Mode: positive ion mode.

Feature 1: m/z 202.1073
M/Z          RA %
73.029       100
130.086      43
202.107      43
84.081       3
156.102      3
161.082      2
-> Composition C9H16NO4+; not identified further. Class: Carboxylic acids and derivatives. (p = 0.99). Retention 674 s.
Peak assignments: m/z 73.029 C3H5O2+ (loss of C6H11NO2) | m/z 130.086 C6H12NO2+ (loss of C3H4O2) | m/z 202.107 C9H16NO4+ (precursor)

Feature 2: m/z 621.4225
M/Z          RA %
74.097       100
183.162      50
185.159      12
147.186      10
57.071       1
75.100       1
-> No annotation. Retention 670 s.

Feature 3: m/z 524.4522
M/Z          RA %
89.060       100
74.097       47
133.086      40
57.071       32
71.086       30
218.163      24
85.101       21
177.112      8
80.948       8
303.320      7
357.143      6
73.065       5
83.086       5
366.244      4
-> Composition C28H62NO7+; not identified further. Class: Organooxygen compounds. (p = 0.99). Retention 683 s.
Peak assignments: m/z 57.071 C4H9+ | m/z 71.086 C5H11+ | m/z 73.065 C4H9O+ | m/z 83.086 C6H11+ | m/z 85.101 C6H13+

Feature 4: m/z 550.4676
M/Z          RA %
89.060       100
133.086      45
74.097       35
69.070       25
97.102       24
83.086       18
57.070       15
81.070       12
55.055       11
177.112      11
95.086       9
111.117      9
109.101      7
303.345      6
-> Composition C30H64NO7+; not identified further. Class: Organooxygen compounds. (p = 0.95). Retention 685 s.
Peak assignments: m/z 55.055 C4H7+ | m/z 57.070 C4H9+ | m/z 69.070 C5H9+ | m/z 81.070 C6H9+ | m/z 83.086 C6H11+ | m/z 95.086 C7H11+ | m/z 97.102 C7H13+ | m/z 109.101 C8H13+ | m/z 111.117 C8H15+

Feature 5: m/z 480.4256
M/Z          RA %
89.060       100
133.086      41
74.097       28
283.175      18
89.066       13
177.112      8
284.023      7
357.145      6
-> Composition C26H58NO6+; not identified further. Class: Organooxygen compounds. (p = 0.96). Retention 692 s.

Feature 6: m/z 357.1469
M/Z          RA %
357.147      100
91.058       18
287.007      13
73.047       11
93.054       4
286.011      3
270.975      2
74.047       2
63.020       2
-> Unassigned. Retention 693 s.

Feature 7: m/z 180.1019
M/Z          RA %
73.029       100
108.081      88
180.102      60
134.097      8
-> Composition C10H14NO2+; not identified further. (p = 1.00). Retention 700 s.
Peak assignments: m/z 73.029 C3H5O2+ (loss of C7H9N) | m/z 108.081 C7H10N+ (loss of C3H4O2) | m/z 134.097 C9H12N+ (loss of CH2O2) | m/z 180.102 C10H14NO2+ (precursor)
Possible structures for C10H13NO2 [M+H]+ (probability): 3-hydroxy-N-(4-methylphenyl)propanamide, Cc1ccc(NC(=O)CCO)cc1 (0.07) | 5-(3-hydroxypropionyl)-2,3-dihydro-1H-pyrrolizine, O=C(CCO)c1ccc2n1CCC2 (0.03) | something else (0.90)

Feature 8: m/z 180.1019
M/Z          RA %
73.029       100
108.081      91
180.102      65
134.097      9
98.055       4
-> Composition C10H14NO2+; not identified further. (p = 1.00). Retention 680 s.
Peak assignments: m/z 73.029 C3H5O2+ (loss of C7H9N) | m/z 108.081 C7H10N+ (loss of C3H4O2) | m/z 134.097 C9H12N+ (loss of CH2O2) | m/z 180.102 C10H14NO2+ (precursor)
Possible structures for C10H13NO2 [M+H]+ (probability): 3-hydroxy-N-(4-methylphenyl)propanamide, Cc1ccc(NC(=O)CCO)cc1 (0.07) | 5-(3-hydroxypropionyl)-2,3-dihydro-1H-pyrrolizine, O=C(CCO)c1ccc2n1CCC2 (0.03) | something else (0.90)

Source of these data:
Source given for the study: environmental samples
MS platform: Q Exactive
Run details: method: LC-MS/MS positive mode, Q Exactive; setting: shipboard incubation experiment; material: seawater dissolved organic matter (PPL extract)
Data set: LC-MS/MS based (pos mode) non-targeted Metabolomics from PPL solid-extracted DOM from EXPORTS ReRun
